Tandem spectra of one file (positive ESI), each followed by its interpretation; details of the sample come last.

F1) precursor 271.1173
strong (>30%): 167.070 [C9H11O3+] 193.086 [C11H13O3+]
medium (5-30%): 165.089 149.059 [C9H9O2+] 147.117 [C11H15+]
weak (<5%): 179.070 [C10H11O3+] 168.073 195.099 175.111 [C12H15O+] 107.085 161.059 177.091 227.091 135.080 151.075 193.122 131.085 105.070 133.065 139.075 133.101 157.101 217.122 235.132 253.143 194.089 117.070 137.096 125.059 171.116
-> C13H19O6+; most likely C13H18O6 as [M+H]+. No structure assigned. Likely class: Pyrans. Eluted at 3.2 min.

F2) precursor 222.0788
strong (>30%): 222.079 [C8H16NO4S+ (precursor)] 100.076 [C5H10NO+] 101.060 [C5H9O2+]
medium (5-30%): 186.058 [C8H12NO2S+] 205.085 149.023 149.060 204.068 [C8H14NO3S+] 82.065 [C5H8N+] 55.054 [C4H7+] 178.122 119.049 [C8H7O+] 58.065 [C3H8N+] 122.027 [C3H8NO2S+] 175.075 159.031 117.037 [C5H9OS+] 203.109 126.091 [C7H12NO+] 135.044 [C8H7O2+] 83.049 [C5H7O+] 182.046 56.965 161.059 152.071 [C8H10NO2+] 203.069 86.990 [C3H3OS+] 81.070 [C6H9+] 147.044 187.075 95.085 [C7H11+] 120.081 [C8H10N+] 142.032 [C6H8NOS+] 163.038 160.042 [C6H10NO2S+] 150.026
-> C8H16NO4S+; most likely C8H15NO4S as [M+H]+. No structure assigned. Eluted at 0.6 min.
Chance of each structure for C8H15NO4S [M+H]+: 15% 5-[[(1R)-1-carboxy-2-sulfanylethyl]amino]pentanoic acid, O=C(O)CCCCNC(CS)C(=O)O; 85% not listed

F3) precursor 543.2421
strong (>30%): 543.242 [C25H36N4NaO8+ (precursor)] 415.183
medium (5-30%): 498.220 [C24H33N3NaO7+] 397.172 416.186 526.215 [C25H33N3NaO8+] 396.188 [C20H27N3NaO4+]
weak (<5%): 349.111 [C13H18N4NaO6+] 254.111 [C9H17N3NaO4+] 277.127 311.136 [C16H20N2NaO3+] 123.053 [C4H8N2NaO+] 499.222 152.031 [C5H7NNaO3+] 350.118 151.048 [C5H8N2NaO2+] 221.053 [C8H10N2NaO4+] 330.130 169.058 355.162 261.109 304.089 332.084 329.146 237.084 312.118 177.063 264.095 456.209 180.063 224.076 195.074 398.175 305.127 323.131 222.061
-> C25H36N4NaO8+; most likely C25H36N4O8 as [M+Na]+. No structure assigned. Eluted at 3.2 min.
Chance of each structure for C25H36N4O8 [M+Na]+: 20% Fusaristatin F, C=C1NC(=O)C(C)C(CCC(C)C(=O)C=CC(C)=O)OC(=O)C(CCC(N)=O)NC(=O)C(C)CNC1=O; 80% not listed

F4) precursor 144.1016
strong (>30%): 84.081 [C5H10N+] 144.102 [C7H14NO2+ (precursor)] 122.019 126.091 [C7H12NO+]
medium (5-30%): 62.060 [C2H8NO+] 60.045 [C2H6NO+] 84.960 121.966 55.054 [C4H7+] 85.028 [C4H5O2+] 99.044 [C5H7O2+] 83.085 [C6H11+] 98.060 [C5H8NO+] 79.018 [C5H3O+] 102.091 [C5H12NO+] 88.023 126.055 97.065 [C6H9O+] 126.037 117.070 113.029 81.070 [C6H9+] 127.039 67.054 [C5H7+] 71.049 [C4H7O+] 98.096 [C6H12N+] 102.055 [C4H8NO2+] 83.049 [C5H7O+]
weak (<5%): 85.065 [C5H9O+] 102.970 84.044 [C4H6NO+] 120.023 139.072 125.059 100.112 [C6H14N+] 97.007
-> Composition C7H14NO2+; not identified further. Eluted at 0.5 min.

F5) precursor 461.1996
strong (>30%): 461.200 [C20H30N4NaO7+ (precursor)] 333.141 [C15H22N2NaO5+]
medium (5-30%): 416.179 [C19H27N3NaO6+] 298.107 [C17H16NO4+] 444.174 [C20H27N3NaO7+] 315.130
weak (<5%): 221.053 [C8H10N2NaO4+] 334.145 349.111 [C13H18N4NaO6+] 314.147 [C15H21N3NaO3+] 299.109 151.047 [C5H8N2NaO2+] 152.032 [C5H7NNaO3+] 304.091 332.085 [C13H15N3NaO6+] 123.053 [C4H8N2NaO+] 169.058 [C5H10N2NaO3+] 417.181 445.175 248.089
-> C20H30N4NaO7+; most likely C20H30N4O7 as [M+Na]+. No structure assigned. Likely class: Carboxylic acids and derivatives. Eluted at 1.4 min.

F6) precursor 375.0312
strong (>30%): 339.010 357.021 [C15H10NaO9+] 375.031 [C15H12NaO10+ (precursor)]
medium (5-30%): 253.010 283.021 [C13H8NaO6+] 340.013 311.015 [C14H8NaO7+] 358.024 329.026 [C14H10NaO8+]
weak (<5%): 95.049 [C6H7O+] 315.011 [C13H8NaO8+] 161.059 105.070 271.021 121.028 133.064 119.049
-> C15H12NaO10+; most likely C15H12O10 as [M+Na]+. No structure assigned. Eluted at 2.2 min.

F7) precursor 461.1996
strong (>30%): 461.200 [C20H30N4NaO7+ (precursor)] 333.141 [C15H22N2NaO5+]
medium (5-30%): 416.178 [C19H27N3NaO6+] 315.131 [C15H20N2NaO4+] 298.106 [C17H16NO4+] 221.053 [C8H10N2NaO4+] 314.145 444.174 [C20H27N3NaO7+]
weak (<5%): 304.090 [C12H15N3NaO5+] 140.067 [C5H11NNaO2+] 254.111 [C9H17N3NaO4+] 334.147 152.031 [C5H7NNaO3+] 332.086 349.110 123.052 277.128 179.068 151.047 169.057 198.019
-> C20H30N4NaO7+; most likely C20H30N4O7 as [M+Na]+. No structure assigned. Likely class: Carboxylic acids and derivatives. Eluted at 1.0 min.

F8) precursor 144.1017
strong (>30%): 88.039 [C3H6NO2+] 122.019
medium (5-30%): 121.966
weak (<5%): 144.102 [C7H14NO2+ (precursor)] 117.070 105.070 84.960 98.060 100.112
-> Composition C7H14NO2+; not identified further. Eluted at 3.1 min.

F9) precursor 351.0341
strong (>30%): 319.008 351.034 [C15H11O10+ (precursor)] 337.018 [C14H9O10+]
medium (5-30%): 300.997 320.011 273.002 245.008 332.139
weak (<5%): 263.018 189.018 338.022 123.080 81.070 98.096 291.014 163.122
-> C15H11O10+; most likely C15H10O10 as [M+H]+. No structure assigned. Eluted at 3.5 min.

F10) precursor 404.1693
strong (>30%): 340.153 [C20H22NO4+] 197.096 [C14H13O+] 322.143 [C20H20NO3+] 368.148 [C21H22NO5+] 84.044 [C4H6NO+] 350.138 [C21H20NO4+] 225.091 [C15H13O2+] 102.055 [C4H8NO2+] 170.044 [C7H8NO4+]
medium (5-30%): 55.054 [C4H7+] 108.044 [C6H6NO+] 199.111 [C14H15O+] 188.055 [C7H10NO5+] 173.096 [C12H13O+] 169.101 [C13H13+] 171.116 [C13H15+] 386.159 [C21H24NO6+] 127.039 [C6H7O3+] 323.127 [C20H19O4+] 239.106 [C16H15O2+] 243.101 [C15H15O3+] 292.133 [C19H18NO2+] 215.106 [C14H15O2+] 304.132 [C20H18NO2+] 332.127 [C21H18NO3+] 341.157 85.028 [C4H5O2+] 198.101 143.085 [C11H11+] 267.101 [C17H15O3+] 251.107 [C17H15O2+] 369.152 257.080 [C15H13O4+] 320.127 [C20H18NO3+] 243.064 [C14H11O4+] 145.049 [C6H9O4+]
-> C21H26NO7+; most likely C21H25NO7 as [M+H]+. No structure assigned. Eluted at 3.4 min.

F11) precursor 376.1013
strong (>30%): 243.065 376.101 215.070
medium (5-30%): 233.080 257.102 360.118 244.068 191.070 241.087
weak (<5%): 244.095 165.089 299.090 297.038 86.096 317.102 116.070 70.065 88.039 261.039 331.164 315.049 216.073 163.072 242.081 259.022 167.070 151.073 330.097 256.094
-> Unassigned. Eluted at 3.2 min.

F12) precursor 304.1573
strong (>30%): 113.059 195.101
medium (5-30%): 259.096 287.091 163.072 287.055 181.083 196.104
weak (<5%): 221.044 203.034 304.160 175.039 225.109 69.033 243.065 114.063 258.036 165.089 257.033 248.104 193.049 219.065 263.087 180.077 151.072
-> Unassigned. Eluted at 3.3 min.

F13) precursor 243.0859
strong (>30%): 167.070 [C9H11O3+] 183.065 [C9H11O4+] 243.086 [C11H15O6+ (precursor)]
medium (5-30%): 102.091 193.138 165.054 [C9H9O3+] 141.054 [C7H9O3+]
weak (<5%): 168.073 202.107 123.117 179.070 184.068 199.006 153.054 181.049
-> C11H15O6+; most likely C11H14O6 as [M+H]+. No structure assigned. Eluted at 1.0 min.

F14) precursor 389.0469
strong (>30%): 389.047 [C16H14NaO10+ (precursor)] 269.005
medium (5-30%): 258.112 371.036 [C16H12NaO9+] 339.010 329.026 [C14H10NaO8+] 243.065 [C14H11O4+] 357.021 [C15H10NaO9+] 297.000 284.028 [C13H9NaO6+•]
weak (<5%): 285.037 [C13H10NaO6+] 255.026 [C12H8NaO5+] 270.010 372.040 253.010 167.069 [C9H11O3+] 283.021 [C13H8NaO6+] 193.049 327.047 113.059 326.104 330.029 215.069 341.063 227.091 342.205 340.014
-> C16H14NaO10+; most likely C16H14O10 as [M+Na]+. No structure assigned. Eluted at 3.2 min.

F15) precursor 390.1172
strong (>30%): 243.065 [C14H11O4+] 390.118 [C19H20NO8+ (precursor)]
medium (5-30%): 149.023 [C8H5O3+] 215.070 [C13H11O3+] 233.080 [C13H13O4+] 244.068 148.060 [C5H10NO4+]
weak (<5%): 84.044 [C4H6NO+] 191.070 [C11H11O3+] 344.111 [C18H18NO6+] 102.055 [C4H8NO2+] 167.034 [C8H7O4+] 71.085 [C5H11+] 302.077 153.054 57.070 130.050 260.092 202.107 123.117
-> Ion formula probably C19H20NO8+. Eluted at 3.3 min.

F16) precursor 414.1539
strong (>30%): 177.054 [C10H9O3+]
medium (5-30%): 145.028 [C9H5O2+] 203.070 [C12H11O3+] 202.086 [C12H12NO2+] 178.058 185.059 [C12H9O2+] 156.080 [C11H10N+]
weak (<5%): 117.070 [C9H9+] 158.096
-> Composition C22H24NO7+; not identified further. Likely class: Cinnamic acids and derivatives. Eluted at 3.5 min.

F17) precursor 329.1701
strong (>30%): 152.070 [C8H10NO2+] 110.060 [C6H8NO+]
medium (5-30%): 264.873 282.883 109.101 [C8H13+] 226.893
weak (<5%): 153.074 232.053 236.879
-> Composition C15H25N2O6+; not identified further. Eluted at 1.7 min.

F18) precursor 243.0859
strong (>30%): 183.065 [C9H11O4+] 243.086 [C11H15O6+ (precursor)]
medium (5-30%): 167.070 [C9H11O3+] 102.091 165.054 [C9H9O3+] 141.054 [C7H9O3+] 211.060 [C10H11O5+]
weak (<5%): 184.068 123.116 137.059 169.049 151.039 225.075 202.083
-> Composition C11H15O6+; not identified further. Likely class: Pyrans. Eluted at 1.7 min.

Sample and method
Sample origin: Alternaria
Instrument: Q Exactive
Preparation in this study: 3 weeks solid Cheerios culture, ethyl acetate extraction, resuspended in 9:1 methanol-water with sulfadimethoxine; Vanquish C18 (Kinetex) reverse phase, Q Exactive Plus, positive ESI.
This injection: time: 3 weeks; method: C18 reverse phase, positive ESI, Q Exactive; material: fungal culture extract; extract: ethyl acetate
Study: Chemical and Genetic Fungal Diversity
